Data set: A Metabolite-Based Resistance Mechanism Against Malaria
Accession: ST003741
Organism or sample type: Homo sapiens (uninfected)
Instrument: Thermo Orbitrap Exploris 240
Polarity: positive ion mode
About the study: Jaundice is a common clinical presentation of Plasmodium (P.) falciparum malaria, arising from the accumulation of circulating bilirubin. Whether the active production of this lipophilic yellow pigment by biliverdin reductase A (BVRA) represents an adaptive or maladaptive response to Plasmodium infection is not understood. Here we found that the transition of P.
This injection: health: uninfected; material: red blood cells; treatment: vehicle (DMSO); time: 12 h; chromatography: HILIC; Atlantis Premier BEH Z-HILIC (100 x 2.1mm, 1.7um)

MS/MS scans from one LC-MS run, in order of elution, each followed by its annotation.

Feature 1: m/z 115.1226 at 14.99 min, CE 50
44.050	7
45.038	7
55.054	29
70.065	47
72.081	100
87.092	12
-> Likely formula C6H14N2 ([M+H]+, ion C6H15N2+).
Chance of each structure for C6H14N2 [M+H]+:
  2,4,5-trimethylimidazolidine, CC1NC(C)C(C)N1: 5%
  2-methyl-1,3-diazepane, CC1NCCCCN1: 4%
  N'-ethenylbutane-1,4-diamine, C=CNCCCCN: 4%
  2-(aziridin-1-yl)-2-methylpropan-1-amine, CC(C)(CN)N1CC1: 3%
  none of these: 84%
Assigned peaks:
  44.050: C2H6N+ loss of C4H9N
  55.054: C4H7+ loss of C2H8N2
  70.065: C4H8N+ loss of C2H7N
  72.081: C4H10N+ loss of C2H5N
  87.092: C4H11N2+ loss of C2H4

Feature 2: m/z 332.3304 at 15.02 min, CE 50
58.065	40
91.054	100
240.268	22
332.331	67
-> [M]+ of C23H42N: Benzyl-dimethyl-tetradecylammonium, CCCCCCCCCCCCCC[N+](C)(C)Cc1ccccc1, or an isomer much like it. Class: Benzene and substituted derivatives.
Chance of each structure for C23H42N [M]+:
  Benzyl-dimethyl-tetradecylammonium, CCCCCCCCCCCCCC[N+](C)(C)Cc1ccccc1: 97%
  none of these: 3%
Assigned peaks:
  58.065: C3H8N+
  91.054: C7H7+
  240.268: C16H34N+ loss of C7H8
  332.331: C23H42N+ (precursor)

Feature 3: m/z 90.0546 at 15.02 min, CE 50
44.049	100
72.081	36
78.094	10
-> Ion formula C3H8NO2+; adduct and structure open.
Assigned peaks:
  44.049: C2H6N+ loss of CH2O2
